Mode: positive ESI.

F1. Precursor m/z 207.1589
89.0597,1000 <C4H9O2+ from *CCOCCO> / 133.0858,154 <C6H13O3+ from *CCOCCOCCO> / 101.0961,135 <C6H13O+ from *CCOCCCC> / 151.0965,95 <C6H15O4+ from *OCCOCCOCCO> / 83.0856,48 <C6H11+ (C4H12O4 lost)> / 107.0701,47 <C4H11O3+ from *OCCOCCO> / 161.0962,33 / 145.1222,33 / 207.1584,20 <precursor> / 189.0908,15 / 119.0856,15 / 147.0801,11
Best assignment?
C10H22O4, seen as [M+H]+; assigned to Triethylene glycol monobutyl ether, CCCCOCCOCCOCCO. Likely class: Organooxygen compounds. Confidence 0.98. Retention 320 s.
Structure candidates for C10H22O4 [M+H]+, most likely first: Triethylene glycol monobutyl ether, CCCCOCCOCCOCCO 98%; other 2%

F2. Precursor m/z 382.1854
347.1493,1000 <C19H23O6+ (H2O + NH3 lost)> / 206.1539,791 <C13H20NO+ (C6H8O6 lost)> / 365.1611,742 / 329.1387,563 <C19H21O5+ (2 H2O + NH3 lost)> / 301.1434,481 <C18H21O4+ (CH7NO3 lost)> / 319.1547,336 <C18H23O5+ (CH5NO2 lost)> / 283.1329,246 <C18H19O3+ (CH9NO4 lost)> / 255.1383,227 <C17H19O2+ (C2H9NO5 lost)> / 364.1811,217 / 364.1352,158 / 273.1486,156 <C17H21O3+ (C2H7NO4 lost)> / 346.1677,150 / 311.1282,142 <C19H19O4+ (H9NO3 lost)> / 259.1326,131 <C16H19O3+ (C3H9NO4 lost)> / 241.1228,122 <C16H17O2+ (C3H11NO5 lost)> / 365.1233,114 / 157.1012,110 <C12H13+> / 171.1167,109 <C13H15+> / 305.1394,97 <C17H21O5+ (C2H7NO2 lost)> / 213.1271,95 <C15H17O+ (C4H11NO6 lost)> / 229.1216,94 <C15H17O2+ (C4H11NO5 lost)> / 285.1484,92 <C18H21O3+ (CH7NO4 lost)> / 239.1437,92 <C17H19O+ (C2H9NO6 lost)> / 287.1281,90 <C17H19O4+ (C2H9NO3 lost)> / 243.1378,86 <C16H19O2+ (C3H9NO5 lost)> / 231.1373,85 <C15H19O2+ (C4H9NO5 lost)> / 173.0958,80 <C12H13O+> / 329.1746,79 / 301.1772,78 / 203.1071,76 <C13H15O2+ (C6H13NO5 lost)> / 319.1176,75 <C17H19O6+ (C2H9NO lost)> / 347.1133,75 / 169.0999,74 / 159.1173,74 <C12H15+> / 227.1436,73 <C16H19O+ (C3H9NO6 lost)> / 303.1573,73
Best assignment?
The ion is C19H28NO7+. Confidence 1.00. Retention 294 s.

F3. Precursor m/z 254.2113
254.2114,1000 <precursor> / 142.1590,202 <C9H20N+ (C6H8O2 lost)> / 86.0964,146 <C5H12N+ (C10H16O2 lost)> / 100.1121,76 <C6H14N+ (C9H14O2 lost)> / 195.1016,45 / 124.0758,32 <C7H10NO+ (C8H18O lost)> / 198.1487,20 <C11H20NO2+ (C4H8 lost)> / 236.1286,19 / 180.1385,16 <C11H18NO+ (C4H10O lost)> / 208.1335,10 / 222.1478,10 / 190.1220,10 / 198.1204,8 / 137.0959,8 / 222.1127,7 / 152.1060,7 / 180.1018,7 / 237.1318,6 / 146.0963,6 / 121.1026,5
Annotation?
The ion is C15H28NO2+. Confidence 0.99. Retention 289 s.

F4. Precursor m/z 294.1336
206.1175,1000 <C12H16NO2+ (C3H4O3 lost)> / 294.1340,295 <precursor> / 234.1125,217 <C13H16NO3+ (C2H4O2 lost)> / 276.1226,192 <C15H18NO4+ (H2O lost)> / 248.1278,115 <C14H18NO3+ (CH2O2 lost)> / 178.1224,53 <C11H16NO+ (C4H4O4 lost)> / 220.1332,21 / 216.1022,19 / 252.1223,18 / 188.1073,18 / 126.0915,15 / 80.0496,12 / 231.1192,11 / 161.0957,11
Which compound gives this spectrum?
Ion C15H20NO5+, likely [M+H]+ of C15H19NO5; structure open. Confidence 0.86. Retention 298 s.

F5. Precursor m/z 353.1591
335.1480,1000 <C18H23O6+ (H2O lost)> / 353.1599,961 <precursor> / 317.1376,762 <C18H21O5+ (2 H2O lost)> / 289.1438,573 <C17H21O4+ (CH2O2 + H2O lost)> / 271.1327,480 <C17H19O3+ (CH6O4 lost)> / 336.1475,338 / 299.1273,298 <C18H19O4+ (3 H2O lost)> / 243.1371,298 <C16H19O2+ (C2H6O5 lost)> / 275.1263,248 / 229.1219,244 <C15H17O2+ (C3H8O5 lost)> / 307.1569,236 / 201.1272,191 <C14H17O+ (C4H8O6 lost)> / 225.1270,190 <C16H17O+ (C2H8O6 lost)> / 171.1167,189 <C13H15+ (C5H10O7 lost)> / 161.0963,188 <C11H13O+ (C7H12O6 lost)> / 159.1167,186 <C12H15+ (C6H10O7 lost)> / 261.1491,184 <C16H21O3+ (C2H4O4 lost)> / 203.1071,182 <C13H15O2+ (C5H10O5 lost)> / 119.0854,182 <C9H11+> / 187.1117,175 <C13H15O+ (C5H10O6 lost)> / 247.1334,171 <C15H19O3+ (C3H6O4 lost)> / 253.1219,170 <C17H17O2+ (CH8O5 lost)> / 245.1529,170 <C16H21O2+ (C2H4O5 lost)> / 257.1174,169 <C16H17O3+ (C2H8O4 lost)> / 109.0647,168 <C7H9O+> / 189.0910,166 <C12H13O2+ (C6H12O5 lost)> / 219.1017,163 <C13H15O3+ (C5H10O4 lost)> / 145.1010,160 <C11H13+> / 157.1009,157 <C12H13+ (C6H12O7 lost)> / 175.1119,152 <C12H15O+ (C6H10O6 lost)> / 135.0801,151 <C9H11O+> / 183.1169,150 <C14H15+ (C4H10O7 lost)> / 205.1229,150 <C13H17O2+ (C5H8O5 lost)> / 215.1068,148 <C14H15O2+ (C4H10O5 lost)> / 318.1364,145 / 159.0805,144 <C11H11O+ (C7H14O6 lost)>
Which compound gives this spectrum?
Ion C18H25O7+, likely [M+H]+ of C18H24O7; structure open. Confidence 0.94. Retention 289 s.
Structure candidates for C18H24O7 [M+H]+, most likely first: CC(O)C1OC(=O)CC2C1CC1OC(=O)C3(C)C(O)C4OC4C2(C)C13 (in silico) 9%; C=C(C)C1C2OC(=O)C1C1(O)C3OC3C3(CCC(C)(O)O3)C1(C)C2O 7%; CC1C2OC3=C(C(=O)OC3(C)O)C(=O)C1(C)C1CCCCC1(O)C2O 5%; other 79%

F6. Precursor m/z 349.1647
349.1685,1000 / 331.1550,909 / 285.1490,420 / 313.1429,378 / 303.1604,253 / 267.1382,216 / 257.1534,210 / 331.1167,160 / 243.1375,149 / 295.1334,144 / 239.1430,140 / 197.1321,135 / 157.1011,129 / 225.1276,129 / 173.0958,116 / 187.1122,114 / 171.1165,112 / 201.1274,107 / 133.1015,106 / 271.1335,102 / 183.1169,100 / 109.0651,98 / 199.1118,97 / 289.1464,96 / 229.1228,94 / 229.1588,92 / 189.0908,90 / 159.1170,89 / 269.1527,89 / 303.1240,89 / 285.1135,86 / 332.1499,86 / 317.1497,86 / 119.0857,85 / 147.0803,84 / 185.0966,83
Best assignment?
No annotation. Retention 309 s.

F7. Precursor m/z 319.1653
319.1653,1000 <precursor> / 202.1225,872 <C13H16NO+ (C4H7NO3 lost)> / 274.1436,826 <C16H20NO3+ (CH3NO lost)> / 302.1386,682 <C17H20NO4+ (NH3 lost)> / 301.1503,51 / 228.1383,43 <C15H18NO+ (C2H5NO3 lost)> / 188.1068,33 / 256.1331,32 / 174.1277,30 / 273.1504,27 / 284.1275,24 / 174.0915,20 / 255.1376,19 / 213.1268,18 / 190.1227,17 / 257.1671,17 / 120.0810,16 / 283.1314,15 / 214.1231,15 / 259.1420,14 / 159.1042,14 / 302.1110,14 / 138.0914,13 / 171.1169,12 / 143.0852,11 / 227.1433,10 / 162.0914,10 / 185.1325,10 / 150.0912,10 / 145.1011,10 / 227.1066,9 / 173.0956,9 / 231.1379,9 / 157.1014,9 / 241.1218,9
What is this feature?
Best ion formula, uncertain: C17H23N2O4+. Confidence 0.80. Retention 297 s.

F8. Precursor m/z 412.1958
377.1599,1000 <C20H25O7+ (H2O + NH3 lost)> / 359.1489,481 <C20H23O6+ (2 H2O + NH3 lost)> / 395.1728,399 / 331.1538,349 <C19H23O5+ (CH7NO3 lost)> / 313.1436,267 <C19H21O4+ (CH9NO4 lost)> / 349.1644,231 <C19H25O6+ (CH5NO2 lost)> / 371.1491,179 / 285.1487,158 <C18H21O3+ (C2H9NO5 lost)> / 341.1378,156 <C20H21O5+ (H9NO3 lost)> / 359.1859,120 / 377.1215,120 / 317.1370,119 / 395.1314,111 / 303.1584,108 <C18H23O4+ (C2H7NO4 lost)> / 295.1330,107 <C19H19O3+ (CH11NO5 lost)> / 269.1537,96 <C18H21O2+ (C2H9NO6 lost)> / 315.1591,94 <C19H23O4+ (CH7NO4 lost)> / 335.1500,89 <C18H23O6+ (C2H7NO2 lost)> / 157.1011,89 <C12H13+> / 299.1291,84 / 243.1381,82 <C16H19O2+ (C4H11NO6 lost)> / 253.1225,79 <C17H17O2+ (C3H13NO6 lost)> / 267.1369,77 <C18H19O2+ (C2H11NO6 lost)> / 287.1641,76 <C18H23O3+ (C2H7NO5 lost)> / 394.1893,76 / 313.1801,76 / 227.1068,75 / 271.1328,73 <C17H19O3+ (C3H11NO5 lost)> / 201.0906,73 <C13H13O2+> / 197.1325,72 <C15H17+> / 289.1431,72 <C17H21O4+ (C3H9NO4 lost)> / 257.1178,72 / 161.0959,71 <C11H13O+> / 171.1175,70 <C13H15+> / 175.0756,69 <C11H11O2+> / 225.1272,68 <C16H17O+ (C4H13NO7 lost)>
What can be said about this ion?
Ion C20H30NO8+, likely [M+NH4]+ of C20H26O8; structure open. Confidence 0.97. Retention 305 s.

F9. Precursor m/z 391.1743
149.0233,1000 <C8H5O3+> / 391.1763,385 <precursor> / 373.1663,164 / 167.0337,99 <C8H7O4+> / 327.1602,62 <C20H23O4+ (CH2O2 + H2O lost)> / 355.1519,60 / 345.1722,55 / 309.1487,48 <C20H21O3+ (CH6O4 lost)> / 267.1378,46 <C18H19O2+ (C3H8O5 lost)> / 373.1274,33 / 337.1427,33 / 271.1334,30 / 299.1651,30 / 239.1429,29 / 329.1371,29 / 281.1533,29 / 350.1624,29 / 211.1124,29 / 159.0804,28 / 187.1117,27 / 313.1446,27 / 119.0857,26 / 331.1562,25 / 285.1491,25 / 225.1273,24 / 203.1064,24 / 345.1333,24 / 173.0960,24 / 201.0907,23 / 145.1011,23 / 199.1117,23 / 253.1592,23 / 299.1293,23 / 374.1619,23 / 209.1323,23 / 229.1228,23
Annotation?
Ion C21H27O7+, likely [M+H]+ of C21H26O7; structure open. Confidence 0.75. Retention 313 s.
Structure candidates for C21H26O7 [M+H]+, most likely first: Salvinorin B, COC(=O)C1CC(O)C(=O)C2C1(C)CCC1C(=O)OC(c3ccoc3)CC12C 24%; C=C1CC23CC1(O)CCC2C12C=COC(O1)C(C)(C(=O)OC)C2C3C(=O)OC 10%; CCOC(=O)C1CC(O)CC2C1C1CC3(OC(c4ccoc4)CC23C)C(=O)O1 6%; other 60%

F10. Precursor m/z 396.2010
361.1649,1000 <C20H25O6+ (H2O + NH3 lost)> / 343.1539,629 <C20H23O5+ (2 H2O + NH3 lost)> / 379.1756,571 <C20H27O7+ (NH3 lost)> / 315.1585,543 <C19H23O4+ (CH7NO3 lost)> / 297.1488,390 <C19H21O3+ (CH9NO4 lost)> / 255.1379,376 <C17H19O2+ (C3H11NO5 lost)> / 379.1369,252 / 361.1269,247 / 333.1700,238 <C19H25O5+ (CH5NO2 lost)> / 325.1429,235 <C20H21O4+ (H9NO3 lost)> / 283.1329,224 <C18H19O3+ (C2H11NO4 lost)> / 269.1526,159 <C18H21O2+ (C2H9NO5 lost)> / 333.1330,152 <C18H21O6+ (C2H9NO lost)> / 301.1438,146 <C18H21O4+ (C2H9NO3 lost)> / 271.1693,124 <C18H23O2+ (C2H7NO5 lost)> / 299.1644,117 <C19H23O3+ (CH7NO4 lost)> / 378.1509,117 / 227.1431,115 <C16H19O+ (C4H11NO6 lost)> / 269.1198,110 / 315.1227,104 <C18H19O5+ (C2H11NO2 lost)> / 378.2008,100 / 287.1638,99 <C18H23O3+ (C2H7NO4 lost)> / 241.1222,99 / 273.1482,99 <C17H21O3+ (C3H9NO4 lost)> / 109.0647,98 <C7H9O+> / 279.1395,97 / 213.1271,96 <C15H17O+ (C5H13NO6 lost)> / 257.1155,90 / 253.1583,81 <C18H21O+ (C2H9NO6 lost)> / 287.1282,80 <C17H19O4+ (C3H11NO3 lost)> / 199.1116,79 <C14H15O+ (C6H15NO6 lost)> / 119.0854,79 <C9H11+> / 360.1841,78 / 171.1169,76 <C13H15+> / 319.1546,74 <C18H23O5+ (C2H7NO2 lost)> / 157.1013,74 <C12H13+>
Annotation?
Ion C20H30NO7+, likely [M+NH4]+ of C20H26O7; structure open. Confidence 0.97. Retention 319 s.

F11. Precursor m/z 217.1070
155.0701,1000 <C8H11O3+ (C2H6O2 lost)> / 173.0809,981 <C8H13O4+ (C2H4O lost)> / 217.1067,827 <precursor> / 111.0440,614 <C6H7O2+ (C4H10O3 lost)> / 129.0545,272 <C6H9O3+ (C4H8O2 lost)> / 83.0492,158 <C5H7O+ (C5H10O4 lost)> / 101.0597,154 <C5H9O2+ (C5H8O3 lost)> / 199.0962,122 <C10H15O4+ (H2O lost)> / 89.0596,116 <C4H9O2+ (C6H8O3 lost)> / 157.0415,71 / 127.0752,54 <C7H11O2+ (C3H6O3 lost)> / 171.1167,48 / 87.0443,33 / 130.0648,32 / 85.0648,30 / 175.0868,28 / 157.1003,28 / 89.0232,28 / 111.0802,27 / 143.0850,26 / 147.0653,23 / 173.1319,23 / 175.1110,23 / 83.0858,23 / 167.0706,22 / 139.0757,22 / 156.0940,21 / 171.0802,20 / 105.0702,18 / 113.0594,18 / 93.0694,17 / 175.0736,17 / 147.0802,15 / 189.0909,15 / 189.1116,15 / 194.0505,14
Which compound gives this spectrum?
The ion is C10H17O5+. Confidence 0.99. Retention 285 s.

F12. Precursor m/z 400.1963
365.1597,1000 <C19H25O7+ (H2O + NH3 lost)> / 347.1488,872 <C19H23O6+ (2 H2O + NH3 lost)> / 319.1537,519 <C18H23O5+ (CH7NO3 lost)> / 359.1499,512 / 301.1436,438 <C18H21O4+ (CH9NO4 lost)> / 383.1748,381 / 365.1215,362 / 329.1386,358 <C19H21O5+ (H9NO3 lost)> / 337.1674,303 / 383.1317,225 / 255.1382,176 <C17H19O2+ (C2H11NO6 lost)> / 273.1491,172 <C17H21O3+ (C2H9NO5 lost)> / 259.1333,170 <C16H19O3+ (C3H11NO5 lost)> / 173.0965,161 <C12H13O+> / 347.1865,153 / 287.1284,151 <C17H19O4+ (C2H11NO4 lost)> / 283.1329,150 <C18H19O3+ (CH11NO5 lost)> / 359.1104,150 / 347.1110,148 / 319.1176,144 <C17H19O6+ (C2H11NO2 lost)> / 215.1067,141 <C14H15O2+ (C5H15NO6 lost)> / 109.0647,139 <C7H9O+> / 203.1064,138 <C13H15O2+ (C6H15NO6 lost)> / 305.1353,131 / 337.1276,128 <C17H21O7+ (C2H9NO lost)> / 329.1726,116 / 231.1007,114 / 181.0861,113 <C10H13O3+> / 159.1172,111 <C12H15+> / 241.1222,110 <C16H17O2+ (C3H13NO6 lost)> / 382.1782,109 / 135.0806,107 <C9H11O+> / 283.1688,106 / 273.1116,103 <C16H17O4+ (C3H13NO4 lost)> / 239.1424,102 <C17H19O+ (C2H11NO7 lost)> / 285.1482,102 <C18H21O3+ (CH9NO5 lost)>
Best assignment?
Ion C19H30NO8+, likely [M+NH4]+ of C19H26O8; structure open. Confidence 0.95. Retention 282 s.

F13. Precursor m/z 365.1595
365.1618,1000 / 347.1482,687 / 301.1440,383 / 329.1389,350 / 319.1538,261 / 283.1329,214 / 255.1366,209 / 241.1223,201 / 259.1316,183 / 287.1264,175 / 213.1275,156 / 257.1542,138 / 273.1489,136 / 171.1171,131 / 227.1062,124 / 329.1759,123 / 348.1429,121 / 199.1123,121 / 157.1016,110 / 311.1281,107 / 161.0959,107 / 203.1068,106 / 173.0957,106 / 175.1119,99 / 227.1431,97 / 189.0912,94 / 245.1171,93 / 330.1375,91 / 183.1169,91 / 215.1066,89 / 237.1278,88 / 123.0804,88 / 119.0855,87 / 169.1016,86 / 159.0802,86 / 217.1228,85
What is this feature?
No annotation. Retention 304 s.

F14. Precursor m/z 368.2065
351.1806,1000 <C19H27O6+ (NH3 lost)> / 305.1739,587 <C18H25O4+ (CH5NO2 lost)> / 333.1699,435 <C19H25O5+ (H2O + NH3 lost)> / 287.1642,432 <C18H23O3+ (CH7NO3 lost)> / 259.1693,246 <C17H23O2+ (C2H7NO4 lost)> / 229.1223,227 / 333.1327,202 / 315.1593,193 <C19H23O4+ (2 H2O + NH3 lost)> / 351.1434,162 / 269.1537,148 <C18H21O2+ (CH9NO4 lost)> / 305.1385,108 <C17H21O5+ (C2H9NO lost)> / 287.1282,105 <C17H19O4+ (C2H11NO2 lost)> / 315.1225,89 / 241.1587,72 <C17H21O+ (C2H9NO5 lost)> / 350.1620,72 / 173.1326,71 <C13H17+ (C6H13NO6 lost)> / 163.1115,53 <C11H15O+> / 201.1272,45 <C14H17O+ (C5H13NO5 lost)> / 259.1338,42 / 173.0956,42 <C12H13O+ (C7H17NO5 lost)> / 269.1172,37 / 241.1218,37 / 243.1368,35 / 243.1745,35 / 199.1118,35 / 332.1520,34 / 187.1119,33 / 227.1430,32 / 271.1696,31 / 161.0959,30 / 123.0805,29 / 215.1064,29 / 161.1328,28 / 271.1336,28 / 225.1273,28 / 286.1499,28
What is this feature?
Ion C19H30NO6+, likely [M+NH4]+ of C19H26O6; structure open. Confidence 0.99. Retention 303 s.

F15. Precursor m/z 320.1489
320.1498,1000 <precursor> / 302.1387,440 <C17H20NO4+ (H2O lost)> / 230.1539,399 <C15H20NO+ (C2H2O4 lost)> / 124.0755,260 <C7H10NO+ (C10H12O4 lost)> / 274.1435,111 <C16H20NO3+ (CH2O2 lost)> / 274.1794,95 / 185.1329,89 <C14H17+ (C3H5NO5 lost)> / 148.1119,78 <C10H14N+ (C7H8O5 lost)> / 256.1352,64 / 187.1478,53 <C14H19+ (C3H3NO5 lost)> / 302.1752,53 / 213.1266,50 <C15H17O+ (C2H5NO4 lost)> / 284.1334,48 / 171.1171,42 <C13H15+ (C4H7NO5 lost)> / 231.1370,42 <C15H19O2+ (C2H3NO3 lost)> / 228.1395,42 / 157.1008,35 <C12H13+ (C5H9NO5 lost)> / 119.0853,30 <C9H11+> / 259.1326,30 <C16H19O3+ (CH3NO2 lost)> / 258.1490,29 <C16H20NO2+ (CH2O3 lost)> / 202.1261,27 / 302.1058,27 / 105.0696,27 <C8H9+> / 274.1165,27 / 133.1011,27 <C10H13+ (C7H9NO5 lost)> / 215.1059,27 <C14H15O2+ (C3H7NO3 lost)> / 302.2092,25 / 292.1577,24 / 199.1133,24 / 303.1255,23 / 152.0708,22 <C8H10NO2+ (C9H12O3 lost)> / 279.1295,21 / 257.1213,21 / 216.1020,21 <C13H14NO2+ (C4H8O3 lost)> / 111.1078,21 / 246.1219,20
Annotation?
The ion is C17H22NO5+. Confidence 0.99. Retention 291 s.

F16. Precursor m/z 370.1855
335.1489,1000 <C18H23O6+ (H2O + NH3 lost)> / 353.1598,574 <C18H25O7+ (NH3 lost)> / 317.1381,505 <C18H21O5+ (2 H2O + NH3 lost)> / 289.1437,479 <C17H21O4+ (CH7NO3 lost)> / 307.1541,267 <C17H23O5+ (CH5NO2 lost)> / 271.1327,261 <C17H19O3+ (CH9NO4 lost)> / 243.1380,176 <C16H19O2+ (C2H9NO5 lost)> / 299.1279,163 <C18H19O4+ (H9NO3 lost)> / 317.1747,144 / 261.1483,137 <C16H21O3+ (C2H7NO4 lost)> / 275.1275,136 <C16H19O4+ (C2H9NO3 lost)> / 229.1219,132 <C15H17O2+ (C3H11NO5 lost)> / 245.1535,102 <C16H21O2+ (C2H7NO5 lost)> / 335.1134,96 / 261.1128,90 <C15H17O4+ (C3H11NO3 lost)> / 273.1493,85 <C17H21O3+ (CH7NO4 lost)> / 257.1171,84 <C16H17O3+ (C2H11NO4 lost)> / 201.1273,77 <C14H17O+ (C4H11NO6 lost)> / 247.1332,77 <C15H19O3+ (C3H9NO4 lost)> / 217.1226,73 <C14H17O2+ (C4H11NO5 lost)> / 171.1167,72 <C13H15+ (C5H13NO7 lost)> / 253.1227,72 <C17H17O2+ (CH11NO5 lost)> / 352.1764,70 <C18H26NO6+ (H2O lost)> / 157.1019,70 <C12H13+> / 291.1599,70 <C17H23O4+ (CH5NO3 lost)> / 227.1430,69 <C16H19O+ (C2H9NO6 lost)> / 353.1225,69 / 215.1065,68 / 231.1385,64 <C15H19O2+ (C3H9NO5 lost)> / 205.1227,62 <C13H17O2+ (C5H11NO5 lost)> / 329.1409,62 / 293.1388,62 <C16H21O5+ (C2H7NO2 lost)> / 335.1849,61 / 233.1174,56 <C14H17O3+ (C4H11NO4 lost)> / 187.1111,55 <C13H15O+ (C5H13NO6 lost)> / 189.0907,54 <C12H13O2+ (C6H15NO5 lost)>
Best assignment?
The ion is C18H28NO7+. Confidence 1.00. Retention 308 s.

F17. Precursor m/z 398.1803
363.1436,1000 <C19H23O7+ (H2O + NH3 lost)> / 381.1537,696 <C19H25O8+ (NH3 lost)> / 345.1328,617 <C19H21O6+ (2 H2O + NH3 lost)> / 317.1384,570 <C18H21O5+ (CH7NO3 lost)> / 345.1703,486 / 363.1810,456 / 335.1486,442 <C18H23O6+ (CH5NO2 lost)> / 299.1278,347 <C18H19O4+ (CH9NO4 lost)> / 327.1591,292 / 299.1642,243 / 317.1748,242 / 357.1307,221 / 380.1701,210 <C19H26NO7+ (H2O lost)> / 327.1219,202 <C19H19O5+ (H9NO3 lost)> / 271.1335,198 <C17H19O3+ (C2H9NO5 lost)> / 301.1435,182 <C18H21O4+ (CH7NO4 lost)> / 255.1385,155 <C17H19O2+ (C2H9NO6 lost)> / 303.1223,150 <C17H19O5+ (C2H9NO3 lost)> / 275.1278,141 <C16H19O4+ (C3H9NO4 lost)> / 289.1444,132 <C17H21O4+ (C2H7NO4 lost)> / 203.1068,130 <C13H15O2+ (C6H13NO6 lost)> / 257.1175,126 <C16H17O3+ (C3H11NO5 lost)> / 229.1229,123 <C15H17O2+ (C4H11NO6 lost)> / 321.1329,122 <C17H21O6+ (C2H7NO2 lost)> / 243.1378,121 <C16H19O2+ (C3H9NO6 lost)> / 215.1069,115 <C14H15O2+ (C5H13NO6 lost)> / 185.1328,113 <C14H17+> / 283.1330,110 <C18H19O3+ (CH9NO5 lost)> / 187.1119,109 <C13H15O+> / 241.1224,105 <C16H17O2+ (C3H11NO6 lost)> / 381.1916,103 / 171.1163,102 <C13H15+> / 309.1483,101 / 161.0960,100 <C11H13O+> / 253.1592,100 <C18H21O+ (CH7NO7 lost)> / 285.1129,99 <C17H17O4+ (C2H11NO4 lost)>
Which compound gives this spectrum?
The ion is C19H28NO8+. Confidence 1.00. Retention 296 s.

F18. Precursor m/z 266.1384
248.1281,1000 <C14H18NO3+ (H2O lost)> / 188.1069,932 <C12H14NO+ (C2H6O3 lost)> / 202.1225,566 <C13H16NO+ (CH2O2 + H2O lost)> / 203.1288,272 / 266.1383,262 <precursor> / 145.1010,142 <C11H13+ (C3H7NO4 lost)> / 230.1176,107 <C14H16NO2+ (2 H2O lost)> / 159.1167,93 <C12H15+ (C2H5NO4 lost)> / 160.1118,75 <C11H14N+ (C3H6O4 lost)> / 220.1333,65 <C13H18NO2+ (CH2O2 lost)> / 220.1558,55 / 185.0961,51 <C13H13O+ (CH7NO3 lost)> / 249.1348,51 / 205.1224,48 <C13H17O2+ (CH3NO2 lost)> / 160.0757,48 <C10H10NO+ (C4H10O3 lost)> / 93.0699,39 / 157.1011,38 / 174.1274,35 / 187.0971,35 / 204.1383,34 / 187.1138,30 / 154.0500,27 / 146.0599,26 / 186.1276,25 / 180.0648,25 / 206.1173,23 / 133.1010,23 / 131.0855,23 / 174.0911,22 / 107.0855,21 / 203.1073,21 / 91.0543,19 / 110.0600,18 / 105.0698,17 / 143.0854,17 / 117.0700,14
Which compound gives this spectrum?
The ion is C14H20NO4+. Confidence 1.00. Retention 303 s.

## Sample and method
Source given for the study: environmental samples
Acquired on: Q Exactive
Preparation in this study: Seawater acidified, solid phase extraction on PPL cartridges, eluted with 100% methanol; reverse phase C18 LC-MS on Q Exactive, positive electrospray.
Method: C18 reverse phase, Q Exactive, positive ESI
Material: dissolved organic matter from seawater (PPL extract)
Extract: solid phase extraction (PPL), methanol
Dataset: Lab ETNP 2017 and 2018
